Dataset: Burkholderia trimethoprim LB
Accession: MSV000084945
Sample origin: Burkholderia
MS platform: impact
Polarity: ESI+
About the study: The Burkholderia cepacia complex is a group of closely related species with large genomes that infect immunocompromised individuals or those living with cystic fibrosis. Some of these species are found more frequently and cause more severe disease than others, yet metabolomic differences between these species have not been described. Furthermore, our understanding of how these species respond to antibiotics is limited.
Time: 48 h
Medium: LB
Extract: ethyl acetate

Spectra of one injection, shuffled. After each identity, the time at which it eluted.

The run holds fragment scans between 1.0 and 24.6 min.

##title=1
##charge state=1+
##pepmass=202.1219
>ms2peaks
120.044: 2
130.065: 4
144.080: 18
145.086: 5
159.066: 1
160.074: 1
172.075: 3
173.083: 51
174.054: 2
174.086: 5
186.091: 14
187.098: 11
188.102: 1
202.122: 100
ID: Likely formula C13H15NO ([M+H]+, ion C13H16NO+). (p = 0.99). Observed at 5.7 min.
Possible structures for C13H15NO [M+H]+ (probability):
  3-methyl-2-propyl-1H-quinolin-4-one, CCCc1[nH]c2ccccc2c(=O)c1C (in silico) 10%
  2,3-diethyl-1H-quinolin-4-one, CCc1[nH]c2ccccc2c(=O)c1CC 7%
  2-butan-2-yl-1H-quinolin-4-one, CCC(C)c1cc(=O)c2ccccc2[nH]1 5%
  4-methoxy-2-propylquinoline, CCCc1cc(OC)c2ccccc2n1 5%
  something else 73%
Peak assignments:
  130.065 = C9H8N+ (loss of C4H8O)
  144.080 = C10H10N+ (loss of C3H6O)
  172.075 = C11H10NO+ (loss of C2H6)
  173.083 = C11H11NO+•
  186.091 = C12H12NO+ (loss of CH4)
  187.098 = C12H13NO+•
  202.122 = C13H16NO+ (precursor)

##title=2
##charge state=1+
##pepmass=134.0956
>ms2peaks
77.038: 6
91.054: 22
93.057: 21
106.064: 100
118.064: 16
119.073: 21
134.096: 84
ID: Likely formula C9H11N ([M+H]+, ion C9H12N+). (p = 0.92). Observed at 1.1 min.
Possible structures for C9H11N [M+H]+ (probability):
  2-Methylindoline, CC1Cc2ccccc2N1 10%
  1,2,3,4-Tetrahydroquinoline, c1ccc2c(c1)CCCN2 9%
  3-methyl-2,3-dihydro-1H-indole, CC1CNc2ccccc21 4%
  something else 77%
Peak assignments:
  77.038 = C6H5+ (loss of C3H7N)
  91.054 = C7H7+ (loss of C2H5N)
  93.057 = C6H7N+•
  106.064 = C7H8N+ (loss of C2H4)
  118.064 = C8H8N+ (loss of CH4)
  119.073 = C8H9N+•
  134.096 = C9H12N+ (precursor)

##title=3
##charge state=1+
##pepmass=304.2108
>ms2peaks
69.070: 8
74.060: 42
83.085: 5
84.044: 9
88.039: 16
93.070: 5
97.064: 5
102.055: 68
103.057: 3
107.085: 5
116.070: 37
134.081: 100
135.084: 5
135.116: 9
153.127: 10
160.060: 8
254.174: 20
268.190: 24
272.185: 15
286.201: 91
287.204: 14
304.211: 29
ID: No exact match. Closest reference: 3-hydroxypentanoyl homoserine, CCC(O)CC(=O)NC(CCO)C(=O)O ([M+H]+ 220.1179), shifted by +84.0939 (+C6H12). 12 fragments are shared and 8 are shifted. Likely C15H29NO5, observed as [M+H]+. The link is tentative. Observed at 7.6 min.
Peak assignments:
  74.060 = C3H8NO+
  84.044 = C4H6NO+
  88.039 = C3H6NO2+
  102.055 = C4H8NO2+
  116.070 = C5H10NO2+
  134.081 = C5H12NO3+
  153.127 = C10H17O+
  160.060 = C6H10NO4+
  254.174 = C14H24NO3+ (loss of CH6O2)
  268.190 = C15H26NO3+ (loss of 2 H2O)
  272.185 = C14H26NO4+ (loss of CH4O)
  286.201 = C15H28NO4+ (loss of H2O)
  304.211 = C15H30NO5+ (precursor)

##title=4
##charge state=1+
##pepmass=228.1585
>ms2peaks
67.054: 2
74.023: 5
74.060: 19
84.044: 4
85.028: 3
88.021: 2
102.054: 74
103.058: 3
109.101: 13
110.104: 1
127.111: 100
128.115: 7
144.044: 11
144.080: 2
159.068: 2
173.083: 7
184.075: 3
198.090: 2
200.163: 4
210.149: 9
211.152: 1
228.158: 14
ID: Tentative: C8-homoserine lactone (C12H21NO3, [M+H]+), O=C(CCCCCCC)NC1CCOC1=O, or a close isomer. Observed at 7.6 min.
Peak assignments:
  102.054 = C4H8NO2+
  109.101 = C8H13+
  127.111 = C8H15O+
  200.163 = C11H22NO2+ (loss of CO)
  210.149 = C12H20NO2+ (loss of H2O)
  228.158 = C12H22NO3+ (precursor)

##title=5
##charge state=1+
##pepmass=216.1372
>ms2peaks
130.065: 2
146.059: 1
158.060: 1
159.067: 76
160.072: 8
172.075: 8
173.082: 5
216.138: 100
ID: Neutral formula C14H17NO ([M+H]+); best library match Pseudane V, SMILES CCCCCc1cc(=O)c2ccccc2[nH]1. Regioisomers cannot be ruled out by MS2. Observed at 6.8 min.
Peak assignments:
  130.065 = C9H8N+ (loss of C5H10O)
  146.059 = C9H8NO+ (piece *c1cc(=O)c2ccccc2[nH]1)
  158.060 = C10H8NO+ (piece *Cc1cc(=O)c2ccccc2[nH]1)
  159.067 = C10H9NO+•
  172.075 = C11H10NO+ (loss of C3H8)
  216.138 = C14H18NO+ (precursor)

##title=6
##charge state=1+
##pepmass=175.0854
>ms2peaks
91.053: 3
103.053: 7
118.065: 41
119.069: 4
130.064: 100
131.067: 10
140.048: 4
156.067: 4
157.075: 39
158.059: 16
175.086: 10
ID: Likely formula C10H10N2O ([M+H]+, ion C10H11N2O+). (p = 0.98). Observed at 1.2 min.
Possible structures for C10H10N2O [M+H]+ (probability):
  2-amino-1-(1H-indol-3-yl)ethanone, NCC(=O)c1c[nH]c2ccccc12 33%
  something else 67%
Peak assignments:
  103.053 = C8H7+ (loss of C2H4N2O)
  118.065 = C8H8N+ (loss of C2H3NO)
  130.064 = C9H8N+ (loss of CH3NO)
  157.075 = C10H9N2+ (loss of H2O)
  158.059 = C10H8NO+ (loss of NH3)
  175.086 = C10H11N2O+ (precursor)

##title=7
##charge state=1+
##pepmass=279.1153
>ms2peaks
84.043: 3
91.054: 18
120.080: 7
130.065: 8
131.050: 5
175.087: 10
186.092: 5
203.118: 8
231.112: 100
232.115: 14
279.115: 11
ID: Likely formula C14H18N2O2S ([M+H]+, ion C14H19N2O2S+). (p = 0.99). Observed at 5.3 min.
Possible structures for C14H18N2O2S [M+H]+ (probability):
  3-benzyl-6-(2-methylsulfanylethyl)piperazine-2,5-dione, CSCCC1NC(=O)C(Cc2ccccc2)NC1=O (in silico) 21%
  something else 79%
Peak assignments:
  91.054 = C7H7+
  120.080 = C8H10N+
  130.065 = C9H8N+
  175.087 = C10H11N2O+
  186.092 = C12H12NO+ (loss of C2H7NOS)
  203.118 = C12H15N2O+ (loss of C2H4OS)
  231.112 = C13H15N2O2+ (loss of CH4S)
  279.115 = C14H19N2O2S+ (precursor)

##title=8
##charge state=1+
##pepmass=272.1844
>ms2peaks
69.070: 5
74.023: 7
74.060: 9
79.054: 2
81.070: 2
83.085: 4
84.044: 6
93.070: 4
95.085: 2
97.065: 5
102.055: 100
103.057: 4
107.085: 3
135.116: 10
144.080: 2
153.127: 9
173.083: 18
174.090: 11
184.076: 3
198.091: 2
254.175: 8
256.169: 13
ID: [M+H]+ of C14H25NO4. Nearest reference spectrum 3-hydroxy-C10-homoserine lactone, C(C(=O)NC1CCOC1=O)C(O)CCCCCCC; the fit is partial, so an isomer is as likely. Observed at 7.6 min.
Peak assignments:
  69.070 = C5H9+
  74.023 = C2H4NO2+
  74.060 = C3H8NO+
  79.054 = C6H7+
  81.070 = C6H9+
  83.085 = C6H11+
  84.044 = C4H6NO+
  93.070 = C7H9+
  95.085 = C7H11+
  97.065 = C6H9O+
  102.055 = C4H8NO2+
  107.085 = C8H11+
  135.116 = C10H15+
  153.127 = C10H17O+
  254.175 = C14H24NO3+ (loss of H2O)

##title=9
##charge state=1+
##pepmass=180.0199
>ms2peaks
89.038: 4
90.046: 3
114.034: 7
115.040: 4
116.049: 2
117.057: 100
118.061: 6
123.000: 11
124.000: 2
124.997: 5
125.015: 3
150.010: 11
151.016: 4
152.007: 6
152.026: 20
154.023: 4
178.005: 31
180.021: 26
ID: Likely formula C9H6ClNO ([M+H]+, ion C9H7ClNO+). (p = 0.97). Observed at 6.6 min.
Possible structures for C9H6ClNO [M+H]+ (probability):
  5-Chloroindole-3-carboxaldehyde, O=Cc1c[nH]c2ccc(Cl)cc12 13%
  6-chloro-1H-indole-3-carbaldehyde, O=Cc1c[nH]c2cc(Cl)ccc12 8%
  4-chloro-1H-indole-3-carbaldehyde, O=Cc1c[nH]c2cccc(Cl)c12 4%
  2-chloro-1H-indole-3-carbaldehyde, O=Cc1c(Cl)[nH]c2ccccc12 3%
  something else 72%
Peak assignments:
  117.057 = C8H7N+•
  123.000 = C7H4Cl+ (loss of C2H3NO)
  150.010 = C8H5ClN+ (loss of CH2O)
  152.026 = C8H7ClN+ (loss of CO)
  180.021 = C9H7ClNO+ (precursor)

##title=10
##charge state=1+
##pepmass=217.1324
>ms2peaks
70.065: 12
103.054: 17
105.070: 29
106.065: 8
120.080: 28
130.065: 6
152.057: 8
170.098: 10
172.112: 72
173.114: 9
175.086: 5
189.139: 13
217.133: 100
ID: The ion is C13H17N2O+. May be an in-source fragment. (p = 0.99). Observed at 4.6 min.
Peak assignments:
  70.065 = C4H8N+
  103.054 = C8H7+
  105.070 = C8H9+
  106.065 = C7H8N+
  120.080 = C8H10N+ (loss of C5H7NO)
  130.065 = C9H8N+ (loss of C4H9NO)
  172.112 = C12H14N+ (loss of CH3NO)
  175.086 = C10H11N2O+ (loss of C3H6)
  189.139 = C12H17N2+ (loss of CO)
  217.133 = C13H17N2O+ (precursor)

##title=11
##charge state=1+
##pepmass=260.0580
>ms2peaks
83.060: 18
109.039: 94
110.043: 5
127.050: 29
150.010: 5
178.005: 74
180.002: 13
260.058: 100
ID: Likely formula C13H10ClN3O ([M+H]+, ion C13H11ClN3O+). (p = 0.98). Observed at 5.6 min.
Peak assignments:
  83.060 = C4H7N2+
  109.039 = C5H5N2O+
  150.010 = C8H5ClN+
  178.005 = C9H5ClNO+ (loss of C4H6N2)
  260.058 = C13H11ClN3O+ (precursor)

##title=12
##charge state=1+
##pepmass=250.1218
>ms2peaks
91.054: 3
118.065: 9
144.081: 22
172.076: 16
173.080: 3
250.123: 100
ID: Likely formula C17H15NO ([M+H]+, ion C17H16NO+). (p = 0.89). Observed at 7.0 min.
Peak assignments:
  91.054 = C7H7+
  118.065 = C8H8N+
  144.081 = C10H10N+
  172.076 = C11H10NO+ (loss of C6H6)
  250.123 = C17H16NO+ (precursor)

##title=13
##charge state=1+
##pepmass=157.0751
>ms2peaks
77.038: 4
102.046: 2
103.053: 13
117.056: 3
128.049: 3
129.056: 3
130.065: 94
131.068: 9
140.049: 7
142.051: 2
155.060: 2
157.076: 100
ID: The ion is C10H9N2+. (p = 1.00). Observed at 5.0 min.
Peak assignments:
  77.038 = C6H5+ (loss of C4H4N2)
  103.053 = C8H7+ (loss of C2H2N2)
  130.065 = C9H8N+ (loss of HCN)
  140.049 = C10H6N+ (loss of NH3)
  157.076 = C10H9N2+ (precursor)

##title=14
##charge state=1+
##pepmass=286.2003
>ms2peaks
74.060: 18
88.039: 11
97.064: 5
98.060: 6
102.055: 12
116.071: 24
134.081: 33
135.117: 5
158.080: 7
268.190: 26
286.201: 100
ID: The ion is C15H28NO4+. (p = 1.00). Observed at 7.6 min.
Peak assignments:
  74.060 = C3H8NO+
  88.039 = C3H6NO2+
  97.064 = C6H9O+
  98.060 = C5H8NO+
  102.055 = C4H8NO2+
  116.071 = C5H10NO2+
  134.081 = C5H12NO3+
  135.117 = C10H15+
  158.080 = C7H12NO3+
  268.190 = C15H26NO3+ (loss of H2O)
  286.201 = C15H28NO4+ (precursor)

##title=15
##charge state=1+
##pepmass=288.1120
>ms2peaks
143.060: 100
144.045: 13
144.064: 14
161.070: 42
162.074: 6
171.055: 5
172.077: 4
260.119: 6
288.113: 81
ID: Likely formula C18H13N3O ([M+H]+, ion C18H14N3O+). (p = 0.96). Observed at 7.3 min.
Peak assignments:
  143.060 = C9H7N2+
  144.045 = C9H6NO+
  161.070 = C9H9N2O+
  171.055 = C10H7N2O+
  260.119 = C17H14N3+ (loss of CO)
  288.113 = C18H14N3O+ (precursor)

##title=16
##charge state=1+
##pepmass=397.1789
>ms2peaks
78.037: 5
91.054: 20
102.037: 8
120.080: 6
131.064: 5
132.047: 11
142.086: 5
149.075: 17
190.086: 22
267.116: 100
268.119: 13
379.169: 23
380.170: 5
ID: Likely formula C19H28N2O5S ([M+H]+, ion C19H29N2O5S+). (p = 0.96). Observed at 6.7 min.
Possible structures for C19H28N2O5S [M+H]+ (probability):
  CC(C)(CO)C(O)C(=O)NCCC(=O)NCCSC(=O)Cc1ccccc1 (in silico) 21%
  something else 79%
Peak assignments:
  78.037 = C2H8NS+
  91.054 = C7H7+
  102.037 = C4H8NS+
  120.080 = C8H10N+
  131.064 = C5H11N2S+
  132.047 = C5H10NOS+
  142.086 = C7H12NO2+
  190.086 = C11H12NO2+
  267.116 = C13H19N2O2S+
  379.169 = C19H27N2O4S+ (loss of H2O)

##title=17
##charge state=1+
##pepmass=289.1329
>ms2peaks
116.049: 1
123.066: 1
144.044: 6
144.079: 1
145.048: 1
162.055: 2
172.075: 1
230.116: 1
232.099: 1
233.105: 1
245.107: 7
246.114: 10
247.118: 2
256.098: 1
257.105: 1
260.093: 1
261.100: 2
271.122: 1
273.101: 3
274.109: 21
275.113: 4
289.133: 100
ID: Likely formula C19H16N2O ([M+H]+, ion C19H17N2O+). (p = 0.90). Observed at 7.0 min.
Peak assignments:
  144.044 = C9H6NO+
  144.079 = C10H10N+
  245.107 = C17H13N2+ (loss of C2H4O)
  246.114 = C17H14N2+•
  261.100 = C17H13N2O+ (loss of C2H4)
  271.122 = C19H15N2+ (loss of H2O)
  273.101 = C18H13N2O+ (loss of CH4)
  274.109 = C18H14N2O+•
  289.133 = C19H17N2O+ (precursor)

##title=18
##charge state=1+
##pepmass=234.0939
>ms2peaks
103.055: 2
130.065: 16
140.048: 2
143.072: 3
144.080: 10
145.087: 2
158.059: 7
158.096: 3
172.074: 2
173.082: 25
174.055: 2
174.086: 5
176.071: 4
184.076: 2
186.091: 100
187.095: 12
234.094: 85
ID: Likely formula C13H15NOS ([M+H]+, ion C13H16NOS+). (p = 0.99). Observed at 5.6 min.
Possible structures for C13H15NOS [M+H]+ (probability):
  CSCCc1cc(=O)c2ccccc2n1C (in silico) 8%
  CSCCc1nc2ccccc2c(O)c1C (in silico) 4%
  something else 88%
Peak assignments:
  130.065 = C9H8N+
  144.080 = C10H10N+ (loss of C3H6OS)
  158.059 = C10H8NO+ (loss of C3H8S)
  173.082 = C11H11NO+•
  186.091 = C12H12NO+ (loss of CH4S)
  234.094 = C13H16NOS+ (precursor)

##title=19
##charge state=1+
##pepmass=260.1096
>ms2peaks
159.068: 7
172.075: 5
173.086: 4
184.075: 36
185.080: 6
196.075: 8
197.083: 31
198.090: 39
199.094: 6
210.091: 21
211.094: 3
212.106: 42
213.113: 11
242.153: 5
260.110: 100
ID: Ion C15H18NOS+; neutral C15H17NOS, RDBE 8; structure open. Observed at 6.8 min.
Peak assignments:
  159.068 = C10H9NO+•
  172.075 = C11H10NO+ (loss of C4H8S)
  184.075 = C12H10NO+ (loss of C3H8S)
  196.075 = C13H10NO+ (loss of C2H8S)
  197.083 = C13H11NO+•
  198.090 = C13H12NO+ (loss of C2H6S)
  210.091 = C14H12NO+ (loss of CH6S)
  212.106 = C14H14NO+ (loss of CH4S)
  260.110 = C15H18NOS+ (precursor)

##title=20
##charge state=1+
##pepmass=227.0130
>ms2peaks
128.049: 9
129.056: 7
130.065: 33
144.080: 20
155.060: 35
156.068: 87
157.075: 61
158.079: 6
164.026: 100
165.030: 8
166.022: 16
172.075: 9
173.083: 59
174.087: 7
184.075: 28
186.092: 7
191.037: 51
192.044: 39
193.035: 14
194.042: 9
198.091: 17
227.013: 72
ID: Likely formula C10H8Cl2N2 ([M+H]+, ion C10H9Cl2N2+). (p = 0.97). Observed at 7.3 min.
Possible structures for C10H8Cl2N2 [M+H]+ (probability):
  aminopyrrolnitrin, Nc1c(Cl)cccc1-c1c[nH]cc1Cl 41%
  something else 59%
Peak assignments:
  128.049 = C9H6N+ (loss of CH3Cl2N)
  130.065 = C9H8N+ (loss of CHCl2N)
  157.075 = C10H9N2+ (loss of Cl2)
  164.026 = C9H7ClN+ (loss of CH2ClN)
  191.037 = C10H8ClN2+ (loss of HCl)
  192.044 = C10H9ClN2+•
  227.013 = C10H9Cl2N2+ (precursor)
